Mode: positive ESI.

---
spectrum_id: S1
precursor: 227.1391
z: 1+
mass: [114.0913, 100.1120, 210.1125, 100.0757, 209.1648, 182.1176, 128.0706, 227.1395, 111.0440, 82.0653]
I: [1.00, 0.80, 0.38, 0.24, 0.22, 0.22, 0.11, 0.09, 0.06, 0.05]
annotation: ["C6H12NO+", "C6H14N+", "C11H16NO3+ (loss of NH3)", "C5H10NO+", null, "C10H16NO2+ (loss of CH3NO)", null, "C11H19N2O3+ (precursor)", "C6H7O2+", "C5H8N+"]
-> C11H19N2O3+; most likely C11H18N2O3 as [M+H]+. No structure assigned. Elutes at 157 s.

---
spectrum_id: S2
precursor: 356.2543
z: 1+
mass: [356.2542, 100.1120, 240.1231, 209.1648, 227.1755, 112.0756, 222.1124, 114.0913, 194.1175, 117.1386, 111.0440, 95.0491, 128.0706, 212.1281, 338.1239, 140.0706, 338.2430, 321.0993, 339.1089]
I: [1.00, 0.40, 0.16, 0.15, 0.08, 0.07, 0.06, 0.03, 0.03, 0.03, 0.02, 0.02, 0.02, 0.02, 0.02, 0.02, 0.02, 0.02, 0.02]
annotation: ["C18H34N3O4+ (precursor)", "C6H14N+", "C12H18NO4+", "C12H21N2O+", "C12H23N2O2+", "C6H10NO+", null, "C6H12NO+", "C11H16NO2+", "C6H17N2+", "C6H7O2+", "C6H7O+", null, "C11H18NO3+", null, "C7H10NO2+", "C18H32N3O3+ (loss of H2O)", null, null]
-> Tentative composition C18H34N3O4+. Elutes at 160 s.

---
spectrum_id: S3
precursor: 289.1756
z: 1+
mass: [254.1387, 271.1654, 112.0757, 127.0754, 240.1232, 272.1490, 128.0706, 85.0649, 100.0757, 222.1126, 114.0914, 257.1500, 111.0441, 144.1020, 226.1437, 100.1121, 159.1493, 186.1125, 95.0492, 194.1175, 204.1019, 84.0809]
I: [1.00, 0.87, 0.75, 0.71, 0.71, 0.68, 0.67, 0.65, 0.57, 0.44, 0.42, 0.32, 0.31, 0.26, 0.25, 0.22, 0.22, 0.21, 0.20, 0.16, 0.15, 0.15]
annotation: ["C13H20NO4+ (loss of H2O + NH3)", "C13H23N2O4+ (loss of H2O)", "C6H10NO+", "C7H11O2+", "C12H18NO4+ (loss of CH7NO)", "C13H22NO5+ (loss of NH3)", null, "C5H9O+", "C5H10NO+", "C12H16NO3+ (loss of CH9NO2)", "C6H12NO+", "C12H21N2O4+ (loss of CH4O)", "C6H7O2+", "C7H14NO2+", "C12H20NO3+ (loss of CH5NO2)", "C6H14N+", "C8H19N2O+", "C9H16NO3+", "C6H7O+", "C11H16NO2+ (loss of C2H9NO3)", "C12H14NO2+ (loss of CH11NO3)", "C5H10N+"]
-> The ion is C13H25N2O5+. Elutes at 165 s.

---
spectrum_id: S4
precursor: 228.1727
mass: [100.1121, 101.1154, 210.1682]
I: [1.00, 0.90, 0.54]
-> No annotation. Elutes at 168 s.

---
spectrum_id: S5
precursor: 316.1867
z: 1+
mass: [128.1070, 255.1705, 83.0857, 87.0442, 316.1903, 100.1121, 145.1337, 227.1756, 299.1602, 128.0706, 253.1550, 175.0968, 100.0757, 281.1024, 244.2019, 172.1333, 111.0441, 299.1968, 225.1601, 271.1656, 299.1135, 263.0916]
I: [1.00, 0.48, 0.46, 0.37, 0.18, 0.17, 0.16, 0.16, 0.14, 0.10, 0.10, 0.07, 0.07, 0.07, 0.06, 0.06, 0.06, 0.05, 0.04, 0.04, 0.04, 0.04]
annotation: ["C7H14NO+", "C13H23N2O3+ (loss of CH3NO2)", "C6H11+", "C4H7O2+", "C14H26N3O5+ (precursor)", "C6H14N+", "C7H17N2O+", "C12H23N2O2+ (loss of C2H3NO3)", "C14H23N2O5+ (loss of NH3)", null, "C13H21N2O3+ (loss of CH5NO2)", "C8H15O4+", "C5H10NO+", null, "C12H26N3O2+ (loss of C2O3)", "C9H18NO2+", "C6H7O2+", null, "C12H21N2O2+ (loss of C2H5NO3)", "C13H23N2O4+ (loss of CH3NO)", null, null]
-> The ion is C14H26N3O5+. Likely class: Carboxylic acids and derivatives. Elutes at 171 s.

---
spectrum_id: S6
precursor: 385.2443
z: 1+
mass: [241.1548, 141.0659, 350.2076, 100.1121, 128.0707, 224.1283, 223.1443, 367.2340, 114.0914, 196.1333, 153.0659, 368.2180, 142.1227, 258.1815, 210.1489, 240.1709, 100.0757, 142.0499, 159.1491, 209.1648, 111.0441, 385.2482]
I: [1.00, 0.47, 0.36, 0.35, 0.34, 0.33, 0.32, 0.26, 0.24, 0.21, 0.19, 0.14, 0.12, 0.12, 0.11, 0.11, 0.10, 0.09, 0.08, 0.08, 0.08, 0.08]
annotation: ["C12H21N2O3+", "C6H9N2O2+", "C18H28N3O4+ (loss of H2O + NH3)", "C6H14N+", null, "C12H18NO3+", "C12H19N2O2+", "C18H31N4O4+ (loss of H2O)", "C6H12NO+", "C11H18NO2+", "C7H9N2O2+", "C18H30N3O5+ (loss of NH3)", "C8H16NO+", "C12H24N3O3+", "C12H20NO2+", "C12H22N3O2+", "C5H10NO+", "C6H8NO3+", "C8H19N2O+", "C12H21N2O+", "C6H7O2+", "C18H33N4O5+ (precursor)"]
-> C18H33N4O5+; most likely C18H32N4O5 as [M+H]+. No structure assigned. Elutes at 171 s.

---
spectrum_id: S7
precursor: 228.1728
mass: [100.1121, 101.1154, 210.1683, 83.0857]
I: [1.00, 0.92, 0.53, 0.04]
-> No confident match or formula. Elutes at 176 s.

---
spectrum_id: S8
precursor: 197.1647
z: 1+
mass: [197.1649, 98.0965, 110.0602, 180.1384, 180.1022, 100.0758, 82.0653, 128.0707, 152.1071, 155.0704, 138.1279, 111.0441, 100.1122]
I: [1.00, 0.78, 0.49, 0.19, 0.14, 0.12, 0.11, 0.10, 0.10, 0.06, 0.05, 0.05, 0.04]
annotation: ["C11H21N2O+ (precursor)", "C6H12N+ (loss of C5H9NO)", "C6H8NO+ (loss of C5H13N)", "C11H18NO+ (loss of NH3)", null, "C5H10NO+ (loss of C6H11N)", "C5H8N+", null, "C9H14NO+ (loss of C2H7N)", null, "C9H16N+ (loss of C2H5NO)", null, "C6H14N+ (loss of C5H7NO)"]
-> The ion is C11H21N2O+. Elutes at 177 s.

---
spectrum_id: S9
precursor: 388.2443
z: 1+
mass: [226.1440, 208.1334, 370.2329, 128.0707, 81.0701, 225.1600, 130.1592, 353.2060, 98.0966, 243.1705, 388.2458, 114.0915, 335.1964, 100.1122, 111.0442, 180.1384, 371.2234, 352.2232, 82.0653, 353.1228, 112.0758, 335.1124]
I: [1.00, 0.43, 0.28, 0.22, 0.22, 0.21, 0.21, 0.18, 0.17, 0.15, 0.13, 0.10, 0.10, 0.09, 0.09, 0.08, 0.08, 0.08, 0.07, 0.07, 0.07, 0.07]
annotation: ["C12H20NO3+", "C12H18NO2+", "C18H32N3O5+ (loss of H2O)", null, "C6H9+", "C12H21N2O2+", "C8H20N+", null, "C6H12N+", "C12H23N2O3+", "C18H34N3O6+ (precursor)", "C6H12NO+", "C18H27N2O4+ (loss of 2 H2O + NH3)", "C6H14N+", "C6H7O2+", "C11H18NO+", null, "C18H30N3O4+ (loss of 2 H2O)", "C5H8N+", null, "C6H10NO+", null]
-> Formula only (level 4): C18H33N3O6, [M+H]+. Elutes at 177 s.

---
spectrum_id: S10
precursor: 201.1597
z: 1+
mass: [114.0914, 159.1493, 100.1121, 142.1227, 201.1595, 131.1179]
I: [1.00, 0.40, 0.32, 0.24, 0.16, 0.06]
annotation: ["C6H12NO+ (loss of C4H9NO)", "C8H19N2O+ (loss of C2H2O)", "C6H14N+", "C8H16NO+ (loss of C2H5NO)", "C10H21N2O2+ (precursor)", "C6H15N2O+ (loss of C4H6O)"]
-> C10H21N2O2+; most likely C10H20N2O2 as [M+H]+. No structure assigned. Elutes at 185 s.

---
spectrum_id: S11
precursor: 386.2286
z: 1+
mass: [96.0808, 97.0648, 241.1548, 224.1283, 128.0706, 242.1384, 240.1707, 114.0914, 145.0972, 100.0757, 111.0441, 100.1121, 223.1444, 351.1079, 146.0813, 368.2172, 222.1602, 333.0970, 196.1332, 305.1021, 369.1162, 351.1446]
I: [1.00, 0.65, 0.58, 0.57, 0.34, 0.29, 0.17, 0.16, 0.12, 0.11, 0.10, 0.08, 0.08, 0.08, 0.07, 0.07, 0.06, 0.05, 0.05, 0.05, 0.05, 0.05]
annotation: ["C6H10N+", "C6H9O+", "C12H21N2O3+", "C12H18NO3+", null, "C12H20NO4+", "C12H22N3O2+", "C6H12NO+", "C6H13N2O2+", "C5H10NO+", "C6H7O2+", "C6H14N+", "C12H19N2O2+", null, "C6H12NO3+", "C18H30N3O5+ (loss of H2O)", "C12H20N3O+", null, "C11H18NO2+", null, null, null]
-> Tentative composition C18H32N3O6+. Elutes at 186 s.

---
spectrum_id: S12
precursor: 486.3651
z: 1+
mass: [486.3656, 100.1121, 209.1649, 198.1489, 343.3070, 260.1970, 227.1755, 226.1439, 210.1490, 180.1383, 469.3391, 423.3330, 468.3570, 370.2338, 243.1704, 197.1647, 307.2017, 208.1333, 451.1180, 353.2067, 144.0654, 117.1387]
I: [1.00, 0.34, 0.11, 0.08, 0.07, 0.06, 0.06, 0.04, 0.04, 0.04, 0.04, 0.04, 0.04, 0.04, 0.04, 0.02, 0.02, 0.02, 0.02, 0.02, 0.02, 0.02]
annotation: ["C24H48N5O5+ (precursor)", "C6H14N+", "C12H21N2O+", "C11H20NO2+", "C18H39N4O2+", "C12H26N3O3+", "C12H23N2O2+", "C12H20NO3+", "C12H20NO2+", "C11H18NO+", "C24H45N4O5+ (loss of NH3)", "C23H43N4O3+ (loss of CH5NO2)", null, "C18H32N3O5+", "C12H23N2O3+", "C11H21N2O+", null, "C12H18NO2+", null, null, "C6H10NO3+", "C6H17N2+"]
-> C24H48N5O5+; most likely C24H47N5O5 as [M+H]+. No structure assigned. Elutes at 193 s.

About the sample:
Source given for the study: environmental samples
Instrument: Q Exactive
Study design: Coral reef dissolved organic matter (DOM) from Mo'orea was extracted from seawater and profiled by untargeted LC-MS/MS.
Material: seawater DOM (PPL extract)
Setting: coral reef, Mo'orea
Method: Q Exactive LC-MS/MS, PPL extract
Project: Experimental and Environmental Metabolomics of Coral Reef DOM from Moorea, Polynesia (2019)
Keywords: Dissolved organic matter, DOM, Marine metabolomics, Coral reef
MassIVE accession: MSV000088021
